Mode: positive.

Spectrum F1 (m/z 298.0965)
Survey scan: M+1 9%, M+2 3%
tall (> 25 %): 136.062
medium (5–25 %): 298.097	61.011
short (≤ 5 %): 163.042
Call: [M+H]+ of 5'-methylthioadenosine (C11H15N5O3S); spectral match. CSCC1OC(n2cnc3c(N)ncnc32)C(O)C1O. Belongs to 5-deoxyribonucleosides. tR 3.8 min.
Assigned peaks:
  298.097 precursor
  163.042 C6H11O3S+ (piece *C1OC(CSC)C(O)C1O)
  136.062 C5H6N5+ protonated adenine
  61.011 C2H5S+

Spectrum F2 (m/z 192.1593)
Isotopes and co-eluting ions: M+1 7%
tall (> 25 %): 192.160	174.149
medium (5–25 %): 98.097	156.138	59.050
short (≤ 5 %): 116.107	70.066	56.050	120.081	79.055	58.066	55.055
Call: Triisopropanolamine, C9H21NO3, [M+H]+, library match (level 2). SMILES CC(O)CN(CC(C)O)CC(C)O. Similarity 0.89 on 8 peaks. tR 3.3 min.
Assigned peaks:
  192.160 precursor
  174.149 C9H20NO2+ (H2O lost)
  156.138 C9H18NO+ (2 H2O lost)
  116.107 C6H14NO+ (C3H8O2 lost)
  98.097 C6H12N+ (C3H10O3 lost)
  59.050 C3H7O+

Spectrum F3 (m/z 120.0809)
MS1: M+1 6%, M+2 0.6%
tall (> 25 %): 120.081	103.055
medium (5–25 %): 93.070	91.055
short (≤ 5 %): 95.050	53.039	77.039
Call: Composition C8H10N+; not identified further. Estimated probability 1.00. tR 6.6 min.
Assigned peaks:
  120.081 precursor
  103.055 C8H7+ (NH3 lost)
  93.070 C7H9+ (HCN lost)
  91.055 C7H7+ (CH3N lost)
  53.039 C4H5+ (C4H5N lost)

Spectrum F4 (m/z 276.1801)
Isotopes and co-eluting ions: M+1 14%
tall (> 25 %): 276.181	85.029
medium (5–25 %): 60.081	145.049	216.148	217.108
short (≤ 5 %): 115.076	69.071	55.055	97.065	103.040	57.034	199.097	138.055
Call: acylcarnitine; CAR 6:0;O; C13H25NO5; [M+H]+. tR 5.8 min.
Assigned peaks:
  276.181 precursor
  217.108 C10H17O5+ (C3H9N lost)
  145.049 C6H9O4+
  115.076 C6H11O2+
  103.040 C4H7O3+
  97.065 C6H9O+
  85.029 C4H5O2+
  69.071 C5H9+
  60.081 C3H10N+
  57.034 C3H5O+
  55.055 C4H7+

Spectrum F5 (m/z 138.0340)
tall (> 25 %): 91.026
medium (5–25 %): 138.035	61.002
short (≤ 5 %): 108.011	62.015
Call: No annotation. tR 5.8 min.

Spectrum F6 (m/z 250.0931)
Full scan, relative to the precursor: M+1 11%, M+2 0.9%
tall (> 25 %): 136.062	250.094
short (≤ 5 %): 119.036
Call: C10H12N5O3+; most likely C10H11N5O3 as [M+H]+. No structure assigned. Estimated probability 0.85. tR 4.6 min.
Assigned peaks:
  250.094 precursor
  136.062 C5H6N5+
  119.036 C5H3N4+
Possible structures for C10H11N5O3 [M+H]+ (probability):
  Nc1ncnc2c1ncn2C1OC(CO)C=C1O: 0.10
  Nc1ncnc2c1ncn2C1C=C(O)C(CO)O1 (in silico): 0.06
  Nc1ncnc2c1ncn2C1OC(CO)C2OC21: 0.03
  other: 0.81

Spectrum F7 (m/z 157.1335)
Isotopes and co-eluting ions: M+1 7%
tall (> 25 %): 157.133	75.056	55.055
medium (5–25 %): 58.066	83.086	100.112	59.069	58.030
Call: C8H17N2O+; most likely C8H16N2O as [M+H]+. No structure assigned. Estimated probability 0.94. tR 3.2 min.
Assigned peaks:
  157.133 precursor
  100.112 C6H14N+ (C2H3NO lost)
  83.086 C6H11+ (C2H6N2O lost)
  75.056 C2H7N2O+ (C6H10 lost)
  58.066 C3H8N+ (C5H9NO lost)
  58.030 C2H4NO+ (C6H13N lost)
  55.055 C4H7+
Possible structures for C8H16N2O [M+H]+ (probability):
  1-cyclohexyl-3-methylurea, CNC(=O)NC1CCCCC1: 0.36
  other: 0.64

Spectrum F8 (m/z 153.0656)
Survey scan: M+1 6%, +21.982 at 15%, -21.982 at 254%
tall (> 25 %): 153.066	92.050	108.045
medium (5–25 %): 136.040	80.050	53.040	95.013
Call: C7H8N2O2, [M+H]+, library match (level 2). SMILES c1(=O)ccn(C)cc1C(=N)O. Class: Pyridines and derivatives. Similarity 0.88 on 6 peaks. tR 4.4 min.
Assigned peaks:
  153.066 precursor
  136.040 C7H6NO2+ (NH3 lost)
  108.045 C6H6NO+ (CH3NO lost)
  95.013 C5H3O2+ (C2H6N2 lost)
  92.050 C6H6N+ (CH3NO2 lost)
  80.050 C5H6N+ (C2H3NO2 lost)
  53.040 C4H5+

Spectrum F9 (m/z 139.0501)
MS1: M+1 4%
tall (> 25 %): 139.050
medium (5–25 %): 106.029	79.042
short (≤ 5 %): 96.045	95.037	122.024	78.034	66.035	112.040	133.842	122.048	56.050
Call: C6H6N2O2, [M+H]+: Nicotinamide N-oxide or an isomer (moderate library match). [O-][n+]1cccc(C(N)=O)c1. Belongs to Organoheterocyclic compounds > Pyridines and derivatives. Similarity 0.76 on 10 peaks. tR 6.1 min.
Assigned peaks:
  139.050 precursor
  122.048 C6H6N2O+•
  122.024 C6H4NO2+ (NH3 lost)
  112.040 C5H6NO2+ (HCN lost)
  96.045 C5H6NO+ (HNCO lost)
  95.037 C5H5NO+•
  79.042 C5H5N+•
  78.034 C5H4N+ (CH3NO2 lost)
  66.035 C4H4N+ (C2H3NO2 lost)
  56.050 C3H6N+ (C3HNO2 lost)

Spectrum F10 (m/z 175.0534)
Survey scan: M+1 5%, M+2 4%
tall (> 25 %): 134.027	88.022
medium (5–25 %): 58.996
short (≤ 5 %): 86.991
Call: Tentative composition C6H11N2O2S+. Estimated probability 0.80. tR 5.9 min.
Assigned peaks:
  134.027 C4H8NO2S+ (C2H3N lost)
  88.022 C3H6NS+ (C3H5NO2 lost)
  58.996 C2H3S+

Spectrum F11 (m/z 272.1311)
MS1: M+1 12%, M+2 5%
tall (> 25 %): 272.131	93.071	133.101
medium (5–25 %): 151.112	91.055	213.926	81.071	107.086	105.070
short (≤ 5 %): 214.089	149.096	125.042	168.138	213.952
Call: Tentative composition C13H22NO3S+. Estimated probability 0.78. tR 2.9 min.
Assigned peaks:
  272.131 precursor
  214.089 C10H16NO2S+ (C3H6O lost)
  168.138 C10H18NO+
  151.112 C10H15O+
  149.096 C10H13O+
  133.101 C10H13+
  125.042 C7H9S+
  107.086 C8H11+
  105.070 C8H9+
  93.071 C7H9+
  91.055 C7H7+
  81.071 C6H9+

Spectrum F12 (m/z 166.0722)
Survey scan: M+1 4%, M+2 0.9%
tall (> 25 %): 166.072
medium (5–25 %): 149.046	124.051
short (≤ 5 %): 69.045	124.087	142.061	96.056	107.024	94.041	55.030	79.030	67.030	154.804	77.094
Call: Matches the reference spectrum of 7-MeG. Formula C6H7N5O, ion [M+H]+, structure Cn1cnc2[nH]c(=N)nc(O)c21. (Organoheterocyclic compounds / Imidazopyrimidines). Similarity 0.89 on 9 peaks. tR 6.3 min.
Assigned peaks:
  166.072 precursor
  149.046 C6H5N4O+ (NH3 lost)
  124.051 C5H6N3O+ (CH2N2 lost)
  107.024 C5H3N2O+ (CH5N3 lost)
  96.056 C4H6N3+ (C2H2N2O lost)
  94.041 C4H4N3+ (C2H4N2O lost)
  79.030 C4H3N2+ (C2H5N3O lost)
  69.045 C3H5N2+ (C3H3N3O lost)
  67.030 C3H3N2+ (C3H5N3O lost)
  55.030 C2H3N2+

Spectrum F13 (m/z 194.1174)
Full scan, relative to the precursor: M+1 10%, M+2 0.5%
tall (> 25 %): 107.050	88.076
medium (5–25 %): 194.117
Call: Composition C11H16NO2+; not identified further. Estimated probability 1.00. tR 3.2 min.
Assigned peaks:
  194.117 precursor
  107.050 C7H7O+ (C4H9NO lost)
  88.076 C4H10NO+

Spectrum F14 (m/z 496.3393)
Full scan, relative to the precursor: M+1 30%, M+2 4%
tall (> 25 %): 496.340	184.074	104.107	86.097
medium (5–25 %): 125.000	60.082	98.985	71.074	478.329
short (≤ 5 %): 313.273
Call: LPC 16:0, C24H50NO7P, [M+H]+; lysophosphatidylcholine by its class-specific fragments. The spectrum gives chain length, not branching or attachment site. tR 3.0 min.
Assigned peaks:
  496.340 precursor
  478.329 C24H49NO6P+ (H2O lost)
  184.074 C5H15NO4P+
  125.000 C2H6O4P+
  104.107 C5H14NO+
  98.985 H4O4P+
  86.097 C5H12N+
  60.082 C3H10N+

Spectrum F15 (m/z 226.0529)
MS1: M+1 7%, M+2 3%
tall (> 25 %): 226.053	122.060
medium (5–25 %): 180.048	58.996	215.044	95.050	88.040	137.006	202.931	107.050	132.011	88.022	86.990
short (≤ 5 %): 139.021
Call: C10H12NO3S+; most likely C10H11NO3S as [M+H]+. No structure assigned. Likely class: Carboxylic acids and derivatives. Estimated probability 0.99. tR 5.0 min.
Assigned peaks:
  226.053 precursor
  180.048 C9H10NOS+ (CH2O2 lost)
  139.021 C7H7OS+ (C3H5NO2 lost)
  137.006 C7H5OS+ (C3H7NO2 lost)
  132.011 C4H6NO2S+ (C6H6O lost)
  122.060 C7H8NO+
  107.050 C7H7O+
  95.050 C6H7O+
  88.040 C3H6NO2+
  88.022 C3H6NS+
  86.990 C3H3OS+
  58.996 C2H3S+
Possible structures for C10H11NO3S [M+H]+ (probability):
  2-(2-hydroxyphenyl)-1,3-thiazolidine-4-carboxylic acid, O=C(O)C1CSC(c2ccccc2O)N1: 0.23
  2-(4-hydroxyphenyl)-1,3-thiazolidine-4-carboxylic acid, O=C(O)C1CSC(c2ccc(O)cc2)N1: 0.20
  2-(3-hydroxyphenyl)-1,3-thiazolidine-4-carboxylic acid, O=C(O)C1CSC(c2cccc(O)c2)N1: 0.05
  other: 0.52

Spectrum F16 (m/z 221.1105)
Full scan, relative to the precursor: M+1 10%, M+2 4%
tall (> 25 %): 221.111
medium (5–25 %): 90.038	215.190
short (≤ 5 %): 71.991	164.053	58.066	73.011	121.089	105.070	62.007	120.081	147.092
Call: [M+H]+, C12H16N2S, Cc1cccc(C)c1NC1=NCCCS1, Xylazine [level 2]. Belongs to Benzene and substituted derivatives. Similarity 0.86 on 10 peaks. tR 3.6 min.
Assigned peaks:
  221.111 precursor
  164.053 C9H10NS+ (C3H7N lost)
  147.092 C9H11N2+ (C3H6S lost)
  121.089 C8H11N+•
  120.081 C8H10N+ (piece *Nc1c(C)cccc1C)
  105.070 C8H9+ (piece *c1c(C)cccc1C)
  90.038 C3H8NS+
  73.011 C3H5S+
  71.991 C2H2NS+
  62.007 CH4NS+
  58.066 C3H8N+

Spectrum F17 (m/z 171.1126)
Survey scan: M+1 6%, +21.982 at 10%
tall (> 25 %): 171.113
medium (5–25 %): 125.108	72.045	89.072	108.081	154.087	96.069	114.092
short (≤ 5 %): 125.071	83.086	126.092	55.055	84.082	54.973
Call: Composition C8H15N2O2+; not identified further. Estimated probability 0.99. tR 6.4 min.
Assigned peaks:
  171.113 precursor
  154.087 C8H12NO2+ (NH3 lost)
  126.092 C7H12NO+ (CH3NO lost)
  125.108 C7H13N2+ (CH2O2 lost)
  125.071 C6H9N2O+ (C2H6O lost)
  114.092 C6H12NO+ (C2H3NO lost)
  108.081 C7H10N+ (CH5NO2 lost)
  89.072 C3H9N2O+ (C5H6O lost)
  84.082 C5H10N+ (C3H5NO2 lost)
  83.086 C6H11+ (C2H4N2O2 lost)
  72.045 C3H6NO+ (C5H9NO lost)
  55.055 C4H7+

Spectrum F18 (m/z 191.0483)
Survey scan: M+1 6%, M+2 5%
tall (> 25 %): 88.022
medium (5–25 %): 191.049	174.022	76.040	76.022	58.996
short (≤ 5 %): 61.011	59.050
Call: C6H11N2O3S+; most likely C6H10N2O3S as [M+H]+. No structure assigned. Likely class: Carboxylic acids and derivatives. Estimated probability 0.99. tR 5.9 min.
Assigned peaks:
  191.049 precursor
  174.022 C6H8NO3S+ (NH3 lost)
  88.022 C3H6NS+
  76.040 C2H6NO2+
  76.022 C2H6NS+
  58.996 C2H3S+
Possible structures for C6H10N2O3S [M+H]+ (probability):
  2-[[(4R)-1,3-thiazolidine-4-carbonyl]amino]acetic acid, O=C(O)CNC(=O)C1CSCN1 (in silico): 0.19
  other: 0.81

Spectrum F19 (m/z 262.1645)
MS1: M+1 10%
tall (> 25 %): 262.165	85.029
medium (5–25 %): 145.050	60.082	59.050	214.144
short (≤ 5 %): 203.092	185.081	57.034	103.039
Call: Fragments are those of a acylcarnitine. Mass fits CAR 5:0;O, C12H23NO5, as [M+H]+. The places of the oxygens and of any double bond are not determined. tR 7.1 min.
Assigned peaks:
  262.165 precursor
  214.144 C11H20NO3+ (CH4O2 lost)
  203.092 C9H15O5+ (C3H9N lost)
  185.081 C9H13O4+ (C3H11NO lost)
  145.050 C6H9O4+
  85.029 C4H5O2+
  60.082 C3H10N+
  59.050 C3H7O+

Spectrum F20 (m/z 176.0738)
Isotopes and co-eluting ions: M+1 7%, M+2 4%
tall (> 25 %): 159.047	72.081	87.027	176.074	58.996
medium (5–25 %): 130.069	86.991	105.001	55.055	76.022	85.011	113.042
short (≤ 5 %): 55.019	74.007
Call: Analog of S-allyl-L-cysteine (C=CCSCC(N)C(=O)O); mass difference +14.0157, +CH2. So [M+H]+ of C7H13NO2S. The scaffold is a hypothesis. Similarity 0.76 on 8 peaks. tR 3.3 min.
Assigned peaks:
  176.074 precursor
  159.047 C7H11O2S+ (NH3 lost)
  130.069 C6H12NS+ (CH2O2 lost)
  113.042 C6H9S+ (CH5NO2 lost)
  87.027 C4H7S+ (C3H7NO2 lost)
  86.991 C3H3OS+ (C4H11NO lost)
  74.007 C2H4NS+
  58.996 C2H3S+
  55.055 C4H7+

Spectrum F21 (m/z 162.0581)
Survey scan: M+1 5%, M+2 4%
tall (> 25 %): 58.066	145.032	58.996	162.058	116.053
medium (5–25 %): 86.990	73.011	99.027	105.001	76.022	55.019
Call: Composition C6H12NO2S+; not identified further. Likely class: Carboxylic acids and derivatives. Estimated probability 1.00. tR 3.5 min.
Assigned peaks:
  162.058 precursor
  145.032 C6H9O2S+ (NH3 lost)
  116.053 C5H10NS+ (CH2O2 lost)
  105.001 C3H5O2S+ (C3H7N lost)
  99.027 C5H7S+ (CH5NO2 lost)
  86.990 C3H3OS+ (C3H9NO lost)
  76.022 C2H6NS+ (C4H6O2 lost)
  73.011 C3H5S+ (C3H7NO2 lost)
  58.996 C2H3S+
  58.066 C3H8N+
  55.019 C3H3O+

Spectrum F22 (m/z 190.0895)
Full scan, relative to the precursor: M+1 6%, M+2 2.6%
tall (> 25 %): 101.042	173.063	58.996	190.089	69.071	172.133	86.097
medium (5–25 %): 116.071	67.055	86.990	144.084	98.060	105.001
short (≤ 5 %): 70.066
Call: C8H16NO2S+; most likely C8H15NO2S as [M+H]+. No structure assigned. Likely class: Carboxylic acids and derivatives. Estimated probability 0.95. tR 3.2 min.
Assigned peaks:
  190.089 precursor
  173.063 C8H13O2S+ (NH3 lost)
  144.084 C7H14NS+ (CH2O2 lost)
  116.071 C5H10NO2+ (C3H6S lost)
  105.001 C3H5O2S+ (C5H11N lost)
  101.042 C5H9S+ (C3H7NO2 lost)
  98.060 C5H8NO+ (C3H8OS lost)
  86.990 C3H3OS+
  86.097 C5H12N+
  70.066 C4H8N+
  69.071 C5H9+
  67.055 C5H7+
  58.996 C2H3S+

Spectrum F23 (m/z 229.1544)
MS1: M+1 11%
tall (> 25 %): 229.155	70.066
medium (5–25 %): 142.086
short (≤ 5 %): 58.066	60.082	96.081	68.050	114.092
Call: Composition C11H21N2O3+; not identified further. Likely class: Carboxylic acids and derivatives. Estimated probability 0.99. tR 6.6 min.
Assigned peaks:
  229.155 precursor
  142.086 C7H12NO2+ (C4H9NO lost)
  114.092 C6H12NO+
  96.081 C6H10N+
  70.066 C4H8N+
  68.050 C4H6N+
  60.082 C3H10N+
  58.066 C3H8N+
Possible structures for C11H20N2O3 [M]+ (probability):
  Tmap, CC(C(=O)N1CCCC1C(=O)[O-])[N+](C)(C)C: 0.30
  other: 0.70

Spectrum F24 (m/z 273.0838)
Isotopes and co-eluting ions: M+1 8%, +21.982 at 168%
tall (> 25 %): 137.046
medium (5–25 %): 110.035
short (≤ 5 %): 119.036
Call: Composition C10H9N8O2+; not identified further. Likely class: Imidazopyrimidines. Estimated probability 0.98. tR 6.9 min.
Assigned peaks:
  137.046 C5H5N4O+
  119.036 C5H3N4+
  110.035 C4H4N3O+

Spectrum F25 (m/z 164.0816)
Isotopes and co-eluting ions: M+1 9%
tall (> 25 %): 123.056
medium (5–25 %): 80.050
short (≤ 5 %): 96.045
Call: Composition C8H10N3O+; not identified further. Likely class: Pyridines and derivatives. Estimated probability 0.99. tR 4.3 min.
Assigned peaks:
  123.056 C6H7N2O+ (C2H3N lost)
  96.045 C5H6NO+ (C3H4N2 lost)
  80.050 C5H6N+ (C3H4N2O lost)

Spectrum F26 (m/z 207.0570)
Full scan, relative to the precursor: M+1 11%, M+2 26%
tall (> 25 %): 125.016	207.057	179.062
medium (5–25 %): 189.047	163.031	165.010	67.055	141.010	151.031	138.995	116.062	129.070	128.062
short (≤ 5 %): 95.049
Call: Composition C12H12ClO+; not identified further. Estimated probability 0.99. tR 3.0 min.
Assigned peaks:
  207.057 precursor
  189.047 C12H10Cl+ (H2O lost)
  179.062 C11H12Cl+ (CO lost)
  165.010 C9H6ClO+ (C3H6 lost)
  163.031 C10H8Cl+ (C2H4O lost)
  151.031 C9H8Cl+ (C3H4O lost)
  141.010 C7H6ClO+ (C5H6 lost)
  138.995 C7H4ClO+ (C5H8 lost)
  129.070 C10H9+ (C2H3ClO lost)
  125.016 C7H6Cl+ (C5H6O lost)
  95.049 C6H7O+
  67.055 C5H7+

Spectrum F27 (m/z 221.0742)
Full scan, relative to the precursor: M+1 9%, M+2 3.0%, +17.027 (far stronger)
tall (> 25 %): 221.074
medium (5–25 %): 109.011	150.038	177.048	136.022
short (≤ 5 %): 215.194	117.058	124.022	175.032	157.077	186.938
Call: Level 3: C11H12N2OS | [M+H]+ | 2-(4-Morpholinyl)benzothiazole or isomer | c1ccc2sc(N3CCOCC3)nc2c1. (Organoheterocyclic compounds > Benzothiazoles). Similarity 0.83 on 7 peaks. tR 3.1 min.
Assigned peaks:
  221.074 precursor
  177.048 C9H9N2S+ (C2H4O lost)
  175.032 C9H7N2S+ (C2H6O lost)
  150.038 C8H8NS+ (C3H5NO lost)
  136.022 C7H6NS+ (C4H7NO lost)
  124.022 C6H6NS+ (C5H7NO lost)
  117.058 C8H7N+•
  109.011 C6H5S+

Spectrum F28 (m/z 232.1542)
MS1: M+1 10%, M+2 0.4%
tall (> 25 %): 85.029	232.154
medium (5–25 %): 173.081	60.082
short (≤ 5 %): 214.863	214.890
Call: Composition C11H22NO4+; not identified further. Likely class: Fatty Acyls. Estimated probability 1.00. tR 5.2 min.
Assigned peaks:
  232.154 precursor
  173.081 C8H13O4+ (C3H9N lost)
  85.029 C4H5O2+
  60.082 C3H10N+

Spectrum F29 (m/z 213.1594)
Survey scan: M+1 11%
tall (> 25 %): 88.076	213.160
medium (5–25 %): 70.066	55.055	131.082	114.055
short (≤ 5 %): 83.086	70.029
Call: Composition C11H21N2O2+; not identified further. Likely class: Oxazinanes. Estimated probability 1.00. tR 3.0 min.
Assigned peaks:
  213.160 precursor
  131.082 C5H11N2O2+ (C6H10 lost)
  114.055 C5H8NO2+ (C6H13N lost)
  88.076 C4H10NO+
  83.086 C6H11+
  70.066 C4H8N+
  55.055 C4H7+

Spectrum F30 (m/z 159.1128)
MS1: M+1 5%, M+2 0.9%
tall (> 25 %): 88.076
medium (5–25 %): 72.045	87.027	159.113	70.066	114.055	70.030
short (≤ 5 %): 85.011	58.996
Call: C7H15N2O2+; most likely C7H14N2O2 as [M+H]+. No structure assigned. Estimated probability 0.96. tR 3.3 min.
Assigned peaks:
  159.113 precursor
  114.055 C5H8NO2+ (C2H7N lost)
  88.076 C4H10NO+ (C3H5NO lost)
  72.045 C3H6NO+ (C4H9NO lost)
  70.066 C4H8N+ (C3H7NO2 lost)
  70.030 C3H4NO+ (C4H11NO lost)
Possible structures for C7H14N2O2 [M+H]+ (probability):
  N-ethylmorpholine-4-carboxamide, CCNC(=O)N1CCOCC1: 0.35
  other: 0.65

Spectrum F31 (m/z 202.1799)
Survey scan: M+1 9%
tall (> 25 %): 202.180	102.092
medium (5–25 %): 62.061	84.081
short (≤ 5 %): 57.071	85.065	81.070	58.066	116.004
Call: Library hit: 4-Hydroxy-1-(2-hydroxyethyl)-2,2,6,6-tetramethylpiperidine; C11H23NO2; [M+H]+; CC1(C)CC(O)CC(C)(C)N1CCO. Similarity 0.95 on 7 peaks. tR 4.6 min.
Assigned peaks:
  202.180 precursor
  102.092 C5H12NO+
  85.065 C5H9O+
  84.081 C5H10N+ tetrahydropyridinium (piperidine type)
  81.070 C6H9+
  62.061 C2H8NO+
  58.066 C3H8N+
  57.071 C4H9+

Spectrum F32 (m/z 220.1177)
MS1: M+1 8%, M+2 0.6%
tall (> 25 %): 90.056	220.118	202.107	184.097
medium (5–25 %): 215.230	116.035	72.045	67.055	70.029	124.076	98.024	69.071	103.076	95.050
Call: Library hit: pantothenic acid; C9H17NO5; [M+H]+; CC(C)(CO)C(O)C(=O)NCCC(=O)O. Belongs to Organooxygen compounds. tR 5.8 min.
Assigned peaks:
  220.118 precursor
  202.107 C9H16NO4+ (H2O lost)
  184.097 C9H14NO3+ (2 H2O lost)
  124.076 C7H10NO+ (C2H8O4 lost)
  116.035 C4H6NO3+ (piece *C(=O)NCCC(=O)O)
  103.076 C5H11O2+ (piece *C(O)C(C)(C)CO)
  98.024 C4H4NO2+
  95.050 C6H7O+
  90.056 C3H8NO2+
  72.045 C3H6NO+
  70.029 C3H4NO+
  69.071 C5H9+
  67.055 C5H7+

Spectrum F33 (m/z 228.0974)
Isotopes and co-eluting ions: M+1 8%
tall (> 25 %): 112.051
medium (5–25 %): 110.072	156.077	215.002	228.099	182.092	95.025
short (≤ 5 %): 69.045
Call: C9H14N3O4+; most likely C9H13N3O4 as [M+H]+. No structure assigned. Likely class: Pyrimidine nucleosides. Estimated probability 0.99. tR 7.1 min.
Assigned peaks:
  228.099 precursor
  182.092 C8H12N3O2+ (CH2O2 lost)
  156.077 C6H10N3O2+ (C3H4O2 lost)
  112.051 C4H6N3O+
  110.072 C5H8N3+
  95.025 C4H3N2O+
Possible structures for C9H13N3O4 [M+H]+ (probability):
  Deoxycytidine, N=c1ccn(C2CC(O)C(CO)O2)c(O)n1: 0.38
  Nc1ccn(C2COC(CO)CO2)c(=O)n1: 0.04
  other: 0.58

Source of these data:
Sample origin: Mus musculus
Acquired on: Thermo Q Exactive HF hybrid Orbitrap
Run details: material: Retina; time: postnatal day 10; treatment: vehicle (PBS); extract: 80% methanol; health: normal control; method: HILIC; SeQuant ZIC-pHILIC (150 x 2.1mm, 5um); strain: C57BL/6J
Title: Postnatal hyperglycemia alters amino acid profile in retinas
